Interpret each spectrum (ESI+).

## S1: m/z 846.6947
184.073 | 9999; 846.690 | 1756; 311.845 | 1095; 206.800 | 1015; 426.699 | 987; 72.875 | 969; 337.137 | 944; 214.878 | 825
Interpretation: Fragments are those of a phosphatidylcholine. Mass fits PC 40:0, C48H96NO8P, as [M+H]+.
Assigned peaks: 184.073 C5H15NO4P+; 846.690 C48H97NO8P+ (precursor)

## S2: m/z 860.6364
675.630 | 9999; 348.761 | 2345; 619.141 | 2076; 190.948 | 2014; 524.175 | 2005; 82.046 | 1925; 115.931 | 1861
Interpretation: Level 3: PS 41:1 | C47H90NO10P | [M+H]+.

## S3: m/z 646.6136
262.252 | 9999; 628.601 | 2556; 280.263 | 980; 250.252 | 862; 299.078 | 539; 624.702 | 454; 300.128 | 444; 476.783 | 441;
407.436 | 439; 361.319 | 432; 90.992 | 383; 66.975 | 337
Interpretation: Likely formula C42H79NO3 ([M+H]+, ion C42H80NO3+).
Assigned peaks: 250.252 C17H32N+; 262.252 C18H32N+; 280.263 C18H34NO+; 628.601 C42H78NO2+ (H2O lost)

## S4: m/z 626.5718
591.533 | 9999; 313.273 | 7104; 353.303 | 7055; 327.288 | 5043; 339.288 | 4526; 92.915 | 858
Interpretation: diacylglycerol; DG 35:1; C38H72O5; [M+NH4]+.
Assigned peaks: 313.273 C19H37O3+; 327.288 C20H39O3+; 339.288 C21H39O3+; 353.303 C22H41O3+; 591.533 C38H71O4+ (H2O + NH3 lost)

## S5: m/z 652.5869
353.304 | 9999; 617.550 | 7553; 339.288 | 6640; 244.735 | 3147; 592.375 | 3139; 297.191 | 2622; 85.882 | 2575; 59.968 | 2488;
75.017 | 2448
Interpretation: DG 18:1_19:1, C40H74O5, [M+NH4]+; diacylglycerol by its class-specific fragments.
Assigned peaks: 339.288 C21H39O3+; 353.304 C22H41O3+; 617.550 C40H73O4+ (H2O + NH3 lost)

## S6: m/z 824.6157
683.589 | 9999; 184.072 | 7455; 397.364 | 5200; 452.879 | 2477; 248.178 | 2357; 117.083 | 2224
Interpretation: Level 4: C47H87NO8P+.
Assigned peaks: 184.072 C5H15NO4P+

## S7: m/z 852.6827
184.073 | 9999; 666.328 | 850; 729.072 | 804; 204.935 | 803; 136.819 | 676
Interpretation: Lipid: PC O-42:4 (C50H94NO7P, [M+H]+).
Assigned peaks: 184.073 C5H15NO4P+

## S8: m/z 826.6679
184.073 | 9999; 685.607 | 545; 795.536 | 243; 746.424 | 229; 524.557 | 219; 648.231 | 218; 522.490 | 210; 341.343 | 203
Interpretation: Level 3: PC O-40:3 | C48H92NO7P | [M+H]+.
Assigned peaks: 184.073 C5H15NO4P+

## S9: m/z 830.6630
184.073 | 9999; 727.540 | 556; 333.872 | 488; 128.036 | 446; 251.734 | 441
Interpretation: PC 39:1, C47H92NO8P, [M+H]+; phosphatidylcholine by its class-specific fragments.
Assigned peaks: 184.073 C5H15NO4P+

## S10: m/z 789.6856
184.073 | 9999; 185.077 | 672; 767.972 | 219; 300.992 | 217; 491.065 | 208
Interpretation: SM 40:0;O2, C45H93N2O6P, [M+H]+; sphingomyelin by its class-specific fragments.
Assigned peaks: 184.073 C5H15NO4P+

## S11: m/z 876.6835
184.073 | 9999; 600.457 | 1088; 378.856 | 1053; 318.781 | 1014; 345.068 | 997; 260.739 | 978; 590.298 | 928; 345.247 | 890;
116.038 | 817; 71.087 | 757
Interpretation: [M+H]+ of PC O-44:6, C52H94NO7P (rule-based lipid annotation).
Assigned peaks: 184.073 C5H15NO4P+

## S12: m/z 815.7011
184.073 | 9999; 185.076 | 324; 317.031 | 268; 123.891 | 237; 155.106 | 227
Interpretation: Lipid: SM 42:1;O2 (C47H95N2O6P, [M+H]+).
Assigned peaks: 184.073 C5H15NO4P+

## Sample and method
Organism or sample type: Homo sapiens
Instrument: Thermo Q Exactive Orbitrap
Material: prostate cancer cells
Genotype: empty vector control
Strain: CWR22res
Extract: butanol-methanol 1:1
Run details: condition: CWR22res_EV; chromatography: Reversed phase; Acquity CSH C18 (100 x 2.1mm, 1.7um)
Project: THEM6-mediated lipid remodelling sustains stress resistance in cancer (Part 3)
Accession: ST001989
